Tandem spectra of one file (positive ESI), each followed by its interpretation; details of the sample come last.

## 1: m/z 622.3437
strong (>30%): 111.0442 [C6H7O2+] 129.0547 [C6H9O3+] 187.0966 [C9H15O4+] 201.1122 [C10H17O4+] 387.2017 [C19H31O8+]
medium (5-30%): 83.0493 [C5H7O+] 101.0598 [C5H9O2+] 147.0654 [C6H11O4+] 169.0861 [C9H13O3+] 183.1018 [C10H15O3+] 259.1543 [C13H23O5+] 401.2166 [C20H33O8+] 459.2590 [C23H39O9+] 515.2485 587.3065 [C29H47O12+ (H2O + NH3 lost)]
weak (<5%): 241.1427 329.1601
What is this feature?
Likely formula C29H48O13 ([M+NH4]+, ion C29H52NO13+). Observed at 8.9 min.

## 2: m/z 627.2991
strong (>30%): 441.2098 [C20H34NaO9+] 627.2995 [C29H48NaO13+ (precursor)]
medium (5-30%): 481.2412 [C23H38NaO9+]
weak (<5%): 83.0493 95.0857 101.0599 [C5H9O2+] 109.0646 111.0441 [C6H7O2+] 119.0853 129.0547 [C6H9O3+] 147.0657 187.0963 [C9H15O4+] 369.1104 369.1511 379.2141 380.7477 409.1839 [C19H30NaO8+] 441.1480
Identity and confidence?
Likely formula C29H48O13 ([M+Na]+, ion C29H48NaO13+). This ion alone may not settle the call. Observed at 8.9 min.

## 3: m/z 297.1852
strong (>30%): 145.1016 [C11H13+] 159.1171 [C12H15+] 166.0769 237.1109 247.1697 [C16H23O2+ (C4H2 lost)] 279.1992 297.1852 [C20H25O2+ (precursor)]
medium (5-30%): 105.0698 [C8H9+] 119.0859 [C9H11+] 133.1013 [C10H13+] 165.0734 191.1067 [C12H15O2+] 201.1641 [C15H21+ (C5H4O2 lost)] 205.1229 [C13H17O2+ (C7H8 lost)] 205.1589 [C14H21O+ (C6H4O lost)] 219.1385 [C14H19O2+ (C6H6 lost)] 219.1752 265.1441
Best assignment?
The ion is C20H25O2+. Observed at 9.0 min.

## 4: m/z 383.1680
strong (>30%): 183.0630 [C7H12NaO4+] 383.1685 [C17H28NaO8+ (precursor)]
medium (5-30%): 111.0443 [C6H7O2+] 201.1122 [C10H17O4+] 223.0944 [C10H16NaO4+]
weak (<5%): 81.0701 [C6H9+] 83.0491 [C5H7O+] 95.0856 [C7H11+] 97.0645 [C6H9O+] 107.0855 [C8H11+] 115.0755 [C6H11O2+] 123.0803 [C8H11O+] 129.0548 [C6H9O3+] 143.0703 [C7H11O3+] 175.1115 [C12H15O+] 316.1615 334.1730 348.1895
What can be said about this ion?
Likely formula C17H28O8 ([M+Na]+, ion C17H28NaO8+). Observed at 9.1 min.

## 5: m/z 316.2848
strong (>30%): 98.0966 [C6H12N+] 116.1071 [C6H14NO+] 239.1070 267.1594 316.2855 [C18H38NO3+ (precursor)]
medium (5-30%): 95.0856 [C7H11+] 134.1178 [C6H16NO2+] 137.0599 241.2164 [C15H29O2+ (C3H9NO lost)] 249.1488
weak (<5%): 81.0704 [C6H9+] 107.0859 [C8H11+] 109.1013 193.1016 221.1539 231.1392 281.1760 299.1284
Which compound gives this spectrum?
Likely formula C18H37NO3 ([M+H]+, ion C18H38NO3+). Likely class: Fatty Acyls. Observed at 9.1 min.

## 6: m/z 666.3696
strong (>30%): 111.0443 [C6H7O2+] 129.0548 [C6H9O3+] 169.0865 [C9H13O3+] 187.0966 [C9H15O4+] 245.1386 [C12H21O5+] 387.2031 631.3314 [C31H51O13+ (H2O + NH3 lost)]
medium (5-30%): 83.0493 [C5H7O+] 101.0598 [C5H9O2+] 139.0159 147.0654 [C6H11O4+] 183.1022 [C10H15O3+] 184.0735 [C9H12O4+•] 201.1120 [C10H17O4+] 227.1274 [C12H19O4+] 241.1430 [C13H21O4+] 445.2441 [C22H37O9+] 573.2872
What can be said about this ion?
Likely formula C31H52O14 ([M+NH4]+, ion C31H56NO14+). Observed at 9.2 min.

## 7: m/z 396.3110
strong (>30%): 378.3005 [C23H40NO3+ (H2O lost)] 396.3102 [C23H42NO4+ (precursor)]
medium (5-30%): 318.2794 [C21H36NO+ (C2H6O3 lost)] 336.2898 [C21H38NO2+ (C2H4O2 lost)] 360.2903 [C23H38NO2+ (2 H2O lost)]
weak (<5%): 81.0701 [C6H9+] 93.0699 95.0858 [C7H11+] 107.0855 121.1010 [C9H13+] 128.0708 [C6H10NO2+] 298.2011 [C16H28NO4+ (C7H14 lost)] 305.1383 319.1540 347.1860 361.2007 379.1686 379.2177
Best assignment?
The ion is C23H42NO4+. Observed at 9.2 min.

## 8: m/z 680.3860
strong (>30%): 101.0599 [C5H9O2+] 111.0442 [C6H7O2+] 129.0548 [C6H9O3+] 187.0968 [C9H15O4+] 201.1123 [C10H17O4+] 245.1388 [C12H21O5+] 259.1542 [C13H23O5+] 387.2024 [C19H31O8+]
medium (5-30%): 83.0495 [C5H7O+] 147.0653 [C6H11O4+] 169.0863 [C9H13O3+] 183.1019 [C10H15O3+] 227.1276 [C12H19O4+] 241.1441 [C13H21O4+] 445.2446 [C22H37O9+] 573.2914 587.3063 [C29H47O12+ (C3H11NO2 lost)] 645.3509 [C32H53O13+ (H2O + NH3 lost)]
Identity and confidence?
Likely formula C32H54O14 ([M+NH4]+, ion C32H58NO14+). Observed at 9.2 min.

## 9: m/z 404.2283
strong (>30%): 111.0442 [C6H7O2+] 387.2019 [C19H31O8+ (NH3 lost)]
medium (5-30%): 83.0494 [C5H7O+] 101.0599 [C5H9O2+] 129.0547 [C6H9O3+] 147.0653 [C6H11O4+] 169.0862 [C9H13O3+] 183.1019 [C10H15O3+] 187.0966 [C9H15O4+] 201.1123 [C10H17O4+] 241.1435 [C13H21O4+]
weak (<5%): 259.1540
Best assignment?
Likely formula C19H30O8 ([M+NH4]+, ion C19H34NO8+). Observed at 9.3 min.

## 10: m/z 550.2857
strong (>30%): 111.0443 [C6H7O2+] 187.0967 [C9H15O4+] 201.1123 [C10H17O4+]
medium (5-30%): 83.0495 [C5H7O+] 101.0598 [C5H9O2+] 115.0755 [C6H11O2+] 129.0548 [C6H9O3+] 143.0705 [C7H11O3+] 169.0862 [C9H13O3+] 227.1281 [C12H19O4+] 373.1863 [C18H29O8+] 387.2021 [C19H31O8+]
weak (<5%): 95.0493 95.0858 97.0650 161.0811 [C7H13O4+] 245.1383 [C12H21O5+] 515.2490
What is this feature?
Likely formula C25H40O12 ([M+NH4]+, ion C25H44NO12+). Likely class: Carboxylic acids and derivatives. Observed at 9.3 min.

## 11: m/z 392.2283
strong (>30%): 111.0442 [C6H7O2+] 143.0705 [C7H11O3+] 161.0811 [C7H13O4+] 215.1282 [C11H19O4+]
medium (5-30%): 83.0494 [C5H7O+] 97.0650 [C6H9O+] 115.0755 [C6H11O2+] 129.0547 [C6H9O3+] 149.0236 [C8H5O3+] 150.0270 183.1019 [C10H15O3+] 361.1864 [C17H29O8+ (CH5N lost)] 374.3059
weak (<5%): 154.1229
Identity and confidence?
Likely formula C18H30O8 ([M+NH4]+, ion C18H34NO8+). Observed at 9.4 min.
Possible structures for C18H30O8 [M+NH4]+ (probability): 0.31 COC(=O)CCCCC(=O)OCCCCOC(=O)CCCCC(=O)OC; 0.69 something else

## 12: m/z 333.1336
strong (>30%): 259.0970 [C15H15O4+ (C3H6O2 lost)] 287.1283 [C17H19O4+ (CH2O2 lost)]
medium (5-30%): 115.0391 [C5H7O3+] 135.0805 [C9H11O+] 171.0807 [C12H11O+] 181.0860 [C10H13O3+] 185.0964 [C13H13O+] 199.0756 [C13H11O2+] 209.0965 [C15H13O+] 213.0914 [C14H13O2+] 227.1071 [C15H15O2+] 241.0863 [C15H13O3+ (C3H8O3 lost)] 245.1174 [C15H17O3+ (C3H4O3 lost)] 255.1019 [C16H15O3+ (C2H6O3 lost)] 273.1126 [C16H17O4+ (C2H4O2 lost)] 315.1234 [C18H19O5+ (H2O lost)] 333.1336 [C18H21O6+ (precursor)]
weak (<5%): 199.1118 [C14H15O+]
Best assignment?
Likely formula C18H20O6 ([M+H]+, ion C18H21O6+). Observed at 9.4 min.

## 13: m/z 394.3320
strong (>30%): 394.3320 [C24H44NO3+ (precursor)]
medium (5-30%): 98.0966 [C6H12N+] 116.1071 [C6H14NO+] 156.1385 [C9H18NO+] 174.1491 [C9H20NO2+] 376.3212 [C24H42NO2+ (H2O lost)]
weak (<5%): 81.0702 [C6H9+] 88.0759 [C4H10NO+] 100.1122 112.1122 [C7H14N+] 114.0915 [C6H12NO+] 138.1279 [C9H16N+] 261.2219 [C18H29O+] 299.1643 318.2790 [C21H36NO+ (C3H8O2 lost)] 345.1697 359.1845 377.1952
Annotation?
Likely formula C24H43NO3 ([M+H]+, ion C24H44NO3+). Observed at 9.4 min.

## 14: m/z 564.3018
strong (>30%): 111.0442 [C6H7O2+] 187.0966 [C9H15O4+] 401.2174 [C20H33O8+]
medium (5-30%): 83.0493 [C5H7O+] 101.0598 [C5H9O2+] 115.0755 [C6H11O2+] 129.0547 [C6H9O3+] 143.0704 [C7H11O3+] 161.0810 [C7H13O4+] 169.0861 [C9H13O3+] 183.1018 [C10H15O3+] 201.1122 [C10H17O4+] 215.1281 [C11H19O4+] 387.2018 [C19H31O8+]
weak (<5%): 147.0654 [C6H11O4+] 241.1434
Identity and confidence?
Likely formula C26H42O12 ([M+NH4]+, ion C26H46NO12+). Likely class: Carboxylic acids and derivatives. Observed at 9.4 min.

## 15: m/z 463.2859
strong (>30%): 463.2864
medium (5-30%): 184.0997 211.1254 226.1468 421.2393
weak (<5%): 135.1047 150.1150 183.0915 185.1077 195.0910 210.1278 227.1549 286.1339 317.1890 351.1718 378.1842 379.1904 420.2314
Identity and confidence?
Not annotated. Observed at 9.4 min.

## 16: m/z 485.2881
strong (>30%): 313.2740 [C19H37O3+]
medium (5-30%): 85.1014 95.0856 98.9843 155.0106 [C3H8O5P+] 285.2427 449.2671 [C22H42O7P+ (2 H2O lost)]
weak (<5%): 81.0701 83.0857 97.1013 109.1013 [C8H13+] 123.1169 139.0157 405.2416
Best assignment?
Tentative: LPG 16:0 (C22H45O9P, [M+H]+). Compound class: lysophosphatidylglycerol. Observed at 9.5 min.

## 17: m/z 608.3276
strong (>30%): 111.0442 [C6H7O2+] 187.0967 [C9H15O4+] 201.1123 [C10H17O4+] 245.1386 [C12H21O5+] 387.2018 [C19H31O8+]
medium (5-30%): 83.0494 [C5H7O+] 101.0598 [C5H9O2+] 115.0754 [C6H11O2+] 129.0547 [C6H9O3+] 143.0703 [C7H11O3+] 169.0861 [C9H13O3+] 227.1277 [C12H19O4+] 373.1858 [C18H29O8+] 431.2274 [C21H35O9+] 573.2932
weak (<5%): 95.0856 97.0649 161.0813 [C7H13O4+]
What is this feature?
Likely formula C28H46O13 ([M+NH4]+, ion C28H50NO13+). Observed at 9.5 min.

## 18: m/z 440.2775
strong (>30%): 81.0702 [C6H9+] 185.1537 [C11H21O2+] 285.2430 [C17H33O3+] 299.2596
medium (5-30%): 85.0651 [C5H9O+] 95.0857 [C7H11+] 107.0855 [C8H11+] 109.1011 [C8H13+] 119.0855 [C9H11+] 121.1011 [C9H13+] 123.1169 [C9H15+] 133.1013 [C10H13+] 145.1015 [C11H13+] 155.1066 [C9H15O2+] 173.0960 [C12H13O+] 225.1274 [C16H17O+] 373.2008 391.2141
What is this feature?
Level 3: LPE 15:0 | C20H42NO7P | [M+H]+. Branching and the place of the chain on the backbone are not determined. Observed at 9.6 min.

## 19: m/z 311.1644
strong (>30%): 237.1287 [C17H17O+ (C3H6O2 lost)] 279.1372 311.1638 [C20H23O3+ (precursor)]
medium (5-30%): 81.0701 [C6H9+] 95.0856 [C7H11+] 107.0856 [C8H11+] 109.0649 [C7H9O+] 109.1013 [C8H13+] 159.1170 [C12H15+] 160.1205 165.1280 [C11H17O+] 178.0944 191.1436 [C13H19O+] 209.1151 233.1543 234.1579 251.1431 [C18H19O+ (C2H4O2 lost)] 261.1496 [C16H21O3+ (C4H2 lost)]
Identity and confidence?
The ion is C20H23O3+. Observed at 9.6 min.

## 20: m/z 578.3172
strong (>30%): 111.0442 [C6H7O2+] 129.0548 [C6H9O3+] 143.0704 [C7H11O3+] 161.0812 [C7H13O4+] 183.1019 [C10H15O3+] 201.1122 [C10H17O4+] 215.1282 [C11H19O4+]
medium (5-30%): 83.0494 [C5H7O+] 95.0855 [C7H11+] 97.0648 [C6H9O+] 101.0598 [C5H9O2+] 115.0757 [C6H11O2+] 119.0859 [C9H11+] 147.0654 [C6H11O4+] 329.1607 [C16H25O7+] 361.1852 [C17H29O8+] 401.2175 [C20H33O8+] 415.2354 [C24H33NO5+•]
Annotation?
Likely formula C27H44O12 ([M+NH4]+, ion C27H48NO12+). Likely class: Carboxylic acids and derivatives. Observed at 9.6 min.
Possible structures for C27H44O12 [M+NH4]+ (probability): 0.15 COC(=O)CCCCC(=O)OCCCCOC(=O)CCCCC(=O)OCCCCOC(=O)CCCCC(=O)O (in silico); 0.85 something else

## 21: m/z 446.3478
strong (>30%): 446.3482 [C24H48NO6+ (precursor)]
medium (5-30%): 236.1498 [C10H22NO5+]
weak (<5%): 81.0704 [C6H9+] 85.0287 [C4H5O2+] 95.0492 [C6H7O+] 95.0857 [C7H11+] 98.0966 [C6H12N+] 100.1124 [C6H14N+] 107.0858 [C8H11+] 109.1013 [C8H13+] 119.0856 [C9H11+] 133.1015 [C10H13+] 135.0803 [C9H11O+] 144.1020 [C7H14NO2+] 155.1070 [C9H15O2+] 411.2154 423.0560 429.2278
Which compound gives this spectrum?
Level 3: LDGTS 14:0 | C24H47NO6 | [M+H]+. Branching and the place of the chain on the backbone are not determined. Observed at 9.6 min.

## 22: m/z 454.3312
strong (>30%): 104.1071 [C5H14NO+]
medium (5-30%): 86.0966 [C5H12N+] 121.1014 [C9H13+] 125.0002 [C2H6O4P+] 184.0736 [C5H15NO4P+] 239.1488 313.2646 454.3315 [C22H49NO6P+ (precursor)]
weak (<5%): 81.0701 [C6H9+] 89.0598 95.0857 107.0856 109.1014 [C8H13+] 119.0859 133.0861 137.0964 157.1015 185.1535
Which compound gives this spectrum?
Likely formula C22H48NO6P ([M+H]+, ion C22H49NO6P+). Likely class: Glycerophospholipids. Observed at 9.6 min.

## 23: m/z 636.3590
strong (>30%): 111.0442 [C6H7O2+] 129.0548 [C6H9O3+] 143.0704 [C7H11O3+] 161.0811 [C7H13O4+] 201.1124 [C10H17O4+] 215.1281 [C11H19O4+] 601.3231 [C30H49O12+ (H2O + NH3 lost)]
medium (5-30%): 83.0494 [C5H7O+] 97.0652 [C6H9O+] 101.0598 [C5H9O2+] 115.0755 [C6H11O2+] 147.0653 [C6H11O4+] 169.0863 [C9H13O3+] 183.1020 [C10H15O3+] 187.0967 [C9H15O4+] 361.1864 [C17H29O8+] 387.2023 [C19H31O8+] 401.2175 [C20H33O8+]
Annotation?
Likely formula C30H50O13 ([M+NH4]+, ion C30H54NO13+). Observed at 9.7 min.

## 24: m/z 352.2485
strong (>30%): 107.0857 [C8H11+] 109.1014 [C8H13+] 171.1383 [C10H19O2+] 289.1800 [C18H25O3+ (C2H9NO lost)] 317.2106 [C20H29O3+ (H2O + NH3 lost)] 335.1846 335.2222 [C20H31O4+ (NH3 lost)]
medium (5-30%): 81.0701 [C6H9+] 95.0858 [C7H11+] 121.1015 [C9H13+] 145.1017 [C11H13+] 159.1157 187.1476 [C14H19+] 257.1553 275.1646 [C17H23O3+ (C3H11NO lost)] 289.2161 [C19H29O2+ (CH5NO2 lost)] 303.1593 303.1962 [C19H27O3+ (CH7NO lost)]
What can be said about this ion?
Likely formula C20H30O4 ([M+NH4]+, ion C20H34NO4+). Observed at 9.7 min.

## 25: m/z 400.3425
strong (>30%): 281.2479 [C18H33O2+] 400.3429 [C23H46NO4+ (precursor)]
medium (5-30%): 81.0702 [C6H9+] 93.0700 [C7H9+] 95.0857 [C7H11+] 97.0649 [C6H9O+] 99.0442 [C5H7O2+] 107.0858 [C8H11+] 109.1014 [C8H13+] 113.0598 [C6H9O2+] 121.1012 [C9H13+] 135.1170 [C10H15+] 197.0811 219.2110 [C16H27+] 225.1488 245.1534 319.2271 337.2397
Annotation?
The ion is C23H46NO4+. Observed at 9.8 min.

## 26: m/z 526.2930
strong (>30%): 93.0701 [C7H9+] 385.2741 [C25H37O3+]
medium (5-30%): 79.0545 [C6H7+] 81.0701 [C6H9+] 91.0544 [C7H7+] 95.0857 [C7H11+] 98.9844 [H4O4P+] 105.0699 [C8H9+] 107.0856 [C8H11+] 117.0700 [C9H9+] 119.0857 [C9H11+] 121.1015 [C9H13+] 131.0858 [C10H11+] 133.1012 [C10H13+] 143.0856 [C11H11+] 145.1013 [C11H13+] 157.1012 [C12H13+] 354.2799 [C24H36NO+]
Best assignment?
LPE 22:6, C27H44NO7P, [M+H]+; lysophosphatidylethanolamine by its class-specific fragments. Observed at 9.8 min.

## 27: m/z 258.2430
strong (>30%): 76.0760 [C3H10NO+]
medium (5-30%): 81.0702 [C6H9+] 85.1016 [C6H13+] 95.0856 [C7H11+] 109.1011 [C8H13+] 124.0872 226.1806 240.2335 [C15H30NO+ (H2O lost)] 241.2167 [C15H29O2+ (NH3 lost)] 258.2439 [C15H32NO2+ (precursor)]
weak (<5%): 83.0855 [C6H11+] 91.8937 121.1012 135.0804 163.1479 171.2029
Identity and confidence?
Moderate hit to Lauric isopropanolamide, CCCCCCCCCCCC(=O)NCC(C)O; C15H31NO2 as [M+H]+. The formula is firmer than the structure. The spectrum does not place double bonds or branches. Belongs to Fatty Acyls. Observed at 9.9 min.

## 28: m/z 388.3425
strong (>30%): 132.1020 [C6H14NO2+] 283.2635 [C18H35O2+] 388.3425 [C22H46NO4+ (precursor)]
medium (5-30%): 88.0758 [C4H10NO+] 114.0914 [C6H12NO+]
weak (<5%): 84.0810 150.1126
Annotation?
The ion is C22H46NO4+. Likely class: Fatty Acyls. Observed at 9.9 min.

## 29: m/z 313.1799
strong (>30%): 81.0702 [C6H9+] 91.0543 [C7H7+] 93.0700 [C7H9+] 95.0494 [C6H7O+] 95.0857 [C7H11+] 105.0700 [C8H9+] 121.0649 [C8H9O+] 268.2643 313.1796 [C20H25O3+ (precursor)]
medium (5-30%): 107.0856 [C8H11+] 117.0700 [C9H9+] 119.0858 [C9H11+] 127.0756 [C7H11O2+] 131.0855 [C10H11+] 135.0805 [C9H11O+] 143.0860 [C11H11+] 239.1436 [C17H19O+ (C3H6O2 lost)] 253.1593 [C18H21O+ (C2H4O2 lost)]
Annotation?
The ion is C20H25O3+. Observed at 10.0 min.

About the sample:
Source given for the study: Ocean Environmental Samples
Acquired on: Q Exactive
Method: Q Exactive LC-MS
Dataset: 220420 PlumesBlooms EnvMetabOrbi
